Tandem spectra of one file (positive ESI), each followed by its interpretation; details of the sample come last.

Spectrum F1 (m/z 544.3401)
184.074:100 337.106:52 337.235:13[C20H33O4+] 544.337:8 233.079:7 185.078:6 227.132:5 86.096:5[C5H12N+] 487.305:5 541.324:5 338.109:5 335.221:4[C20H31O4+] 542.331:4 124.999:4 147.116:4 104.106:4 111.081:3 149.061:3 367.276:3 89.060:3
Which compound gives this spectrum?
Fragments are those of a lysophosphatidylcholine. Mass fits LPC 20:4, C28H50NO7P, as [M+H]+. Elutes at 377 s.

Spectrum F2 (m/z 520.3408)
184.074:100 104.107:24[C5H14NO+] 520.340:16 125.000:6[C2H6O4P+] 185.078:6 86.096:5[C5H12N+] 502.330:4
What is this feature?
Fragments are those of a lysophosphatidylcholine. Mass fits LPC 18:2, C26H50NO7P, as [M+H]+. Elutes at 381 s.

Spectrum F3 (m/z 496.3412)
184.075:100 104.107:23[C5H14NO+] 496.341:18[precursor] 125.000:7[C2H6O4P+] 185.078:7 86.096:5[C5H12N+] 313.275:5[C19H37O3+] 478.331:4[C24H49NO6P+ (H2O lost)] 258.112:3
Annotation?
[M+H]+ of LPC 16:0, C24H50NO7P (rule-based lipid annotation). Branching and the place of the chain on the backbone are not determined. Elutes at 390 s.

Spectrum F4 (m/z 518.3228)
459.249:100[C21H41NaO7P+ (C3H9N lost)] 104.107:54[C5H14NO+] 184.074:28 313.276:24[C19H37O3+] 460.253:21 146.982:21[C2H5NaO4P+] 518.325:16[precursor] 478.329:10 86.096:10[C5H12N+] 314.279:5 461.253:5 216.980:4 515.317:4 479.331:4 105.110:3 240.100:3 515.820:3 415.224:3[C19H37NaO6P+]
Annotation?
Tentative: LPC 16:0 (C24H50NO7P, [M+Na]+). The spectrum gives chain length, not branching or attachment site. Elutes at 392 s.

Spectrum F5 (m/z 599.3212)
339.291:100[C21H39O3+] 340.294:25 155.011:13 261.111:10 365.137:10[C15H26O8P+] 265.255:7[C18H33O+] 163.076:5[C10H11O2+] 261.038:5 173.022:4 98.985:4
Which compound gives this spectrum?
Ion C27H52O12P+, likely [M+H]+ of C27H51O12P; structure open. Likely class: Glycerophospholipids. (p = 0.97). Elutes at 396 s.

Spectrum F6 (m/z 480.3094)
184.074:100 104.107:94[C5H14NO+] 125.000:28[C2H6O4P+] 339.291:22[C21H39O3+] 86.096:18[C5H12N+] 308.296:15[C20H38NO+] 240.101:15 181.026:8[C5H10O5P+] 313.275:6[C19H37O3+] 340.295:6 185.080:5 105.110:4 166.065:3 227.201:3
Identity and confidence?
The ion is C23H47NO7P+. (p = 1.00). Elutes at 401 s.

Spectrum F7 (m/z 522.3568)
184.075:100 104.107:24[C5H14NO+] 522.357:20[precursor] 125.000:7[C2H6O4P+] 185.077:6 86.096:5[C5H12N+] 339.291:4[C21H39O3+] 504.346:4
Best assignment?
Fragments are those of a lysophosphatidylcholine. Mass fits LPC 18:1, C26H52NO7P, as [M+H]+. Double-bond position and branching are not determined. Elutes at 402 s.

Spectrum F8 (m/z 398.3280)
398.328:100[precursor] 85.028:96[C4H5O2+] 144.102:28[C7H14NO2+] 339.255:13[C20H35O4+ (C3H9N lost)] 379.314:10 380.319:8[C23H42NO3+ (H2O lost)] 237.223:7[C16H29O+] 219.210:7[C16H27+] 345.197:7 187.114:7[C13H15O+] 215.025:7 149.062:6 95.084:5[C7H11+] 197.020:5 135.118:5[C10H15+] 81.072:5[C6H9+] 119.083:5 227.135:5 105.036:5 255.163:5 107.086:4[C8H11+] 145.108:4
What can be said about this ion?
CAR 16:1, C23H43NO4, [M+H]+; acylcarnitine by its class-specific fragments. The chain is known only by its carbons and double bonds. Elutes at 402 s.

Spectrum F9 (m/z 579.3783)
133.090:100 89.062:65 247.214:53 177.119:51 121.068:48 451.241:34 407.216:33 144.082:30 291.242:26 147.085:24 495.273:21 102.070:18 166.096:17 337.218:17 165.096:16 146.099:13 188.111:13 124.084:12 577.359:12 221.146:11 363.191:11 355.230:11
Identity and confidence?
No annotation. Elutes at 415 s.

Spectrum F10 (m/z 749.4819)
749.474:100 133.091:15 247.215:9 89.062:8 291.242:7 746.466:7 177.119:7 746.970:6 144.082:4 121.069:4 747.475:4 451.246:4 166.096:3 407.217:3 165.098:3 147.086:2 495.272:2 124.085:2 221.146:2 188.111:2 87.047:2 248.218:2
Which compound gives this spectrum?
No confident match or formula. Elutes at 416 s.

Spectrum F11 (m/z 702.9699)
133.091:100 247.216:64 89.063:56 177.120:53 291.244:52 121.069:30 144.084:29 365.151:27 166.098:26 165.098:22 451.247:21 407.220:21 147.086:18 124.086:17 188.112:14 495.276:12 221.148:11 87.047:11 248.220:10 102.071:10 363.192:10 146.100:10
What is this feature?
No annotation. Elutes at 419 s.

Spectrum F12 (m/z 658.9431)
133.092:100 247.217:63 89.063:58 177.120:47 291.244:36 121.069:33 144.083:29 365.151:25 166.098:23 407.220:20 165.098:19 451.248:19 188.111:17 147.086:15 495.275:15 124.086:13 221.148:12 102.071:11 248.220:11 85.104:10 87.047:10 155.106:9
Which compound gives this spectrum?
Unassigned. Elutes at 420 s.

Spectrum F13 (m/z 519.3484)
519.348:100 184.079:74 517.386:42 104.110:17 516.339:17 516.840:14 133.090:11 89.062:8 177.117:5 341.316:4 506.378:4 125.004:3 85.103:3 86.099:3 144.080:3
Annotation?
No confident match or formula. Elutes at 432 s.

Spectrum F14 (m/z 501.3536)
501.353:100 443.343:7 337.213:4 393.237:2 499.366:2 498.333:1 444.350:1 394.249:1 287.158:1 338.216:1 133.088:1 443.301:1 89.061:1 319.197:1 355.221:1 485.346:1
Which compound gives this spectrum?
No annotation. Elutes at 456 s.

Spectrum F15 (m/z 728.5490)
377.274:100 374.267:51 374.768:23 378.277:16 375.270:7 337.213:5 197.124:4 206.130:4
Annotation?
No confident match or formula. Elutes at 461 s.

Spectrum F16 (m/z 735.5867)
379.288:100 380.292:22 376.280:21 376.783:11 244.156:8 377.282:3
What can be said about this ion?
No confident match or formula. Elutes at 482 s.

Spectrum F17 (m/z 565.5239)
265.256:100[C18H33O+] 247.245:46 135.118:23[C10H15+] 266.260:22 149.134:19[C11H17+] 121.102:16[C9H13+] 309.282:16[C20H37O2+] 163.149:16[C12H19+] 97.102:15[C7H13+] 283.267:15 109.101:15[C8H13+] 153.130:15 95.086:14[C7H11+] 139.113:12[C9H15O+] 529.502:11[C36H65O2+ (2 H2O lost)] 83.085:11[C6H11+] 177.166:10 167.146:9 151.150:9[C11H19+] 111.118:9[C8H15+] 81.070:8[C6H9+] 248.249:8
Which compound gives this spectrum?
The ion is C36H69O4+. Likely class: Fatty Acyls. (p = 1.00). Elutes at 514 s.

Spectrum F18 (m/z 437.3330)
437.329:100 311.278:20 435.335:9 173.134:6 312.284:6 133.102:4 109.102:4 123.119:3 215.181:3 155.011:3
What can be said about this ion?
Unknown. Elutes at 516 s.

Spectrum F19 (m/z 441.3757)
441.376:100[precursor] 423.365:81[C30H47O+ (H2O lost)] 165.094:67 109.102:41[C8H13+] 123.118:40[C9H15+] 121.102:32[C9H13+] 187.116:31 95.086:31[C7H11+] 424.372:29 341.288:27[C24H37O+] 135.082:26[C9H11O+] 149.134:26[C11H17+] 217.162:26 173.100:26 163.078:25 135.117:23[C10H15+] 205.126:20 439.351:20 133.103:20[C10H13+] 147.117:20[C11H15+] 107.087:18[C8H11+] 111.082:18[C7H11O+]
Annotation?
The ion is C30H49O2+. (p = 0.98). Elutes at 563 s.

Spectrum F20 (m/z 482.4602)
236.240:100[C16H30N+] 264.272:59[C18H34N+] 237.243:20 254.250:14[C16H32NO+] 265.274:13 224.240:10[C15H30N+] 282.284:8 252.270:7[C17H34N+] 255.255:3
Which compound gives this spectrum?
Ion C30H60NO3+, likely [M+H]+ of C30H59NO3; structure open. (p = 0.98). Elutes at 586 s.

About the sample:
Organism: Homo sapiens
MS platform: maXis
Preparation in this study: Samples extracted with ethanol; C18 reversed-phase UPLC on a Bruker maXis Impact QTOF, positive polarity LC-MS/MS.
Material: feces
Method: C18 RP-UPLC maXis Impact positive mode
Clinical group: healthy late preterm infant
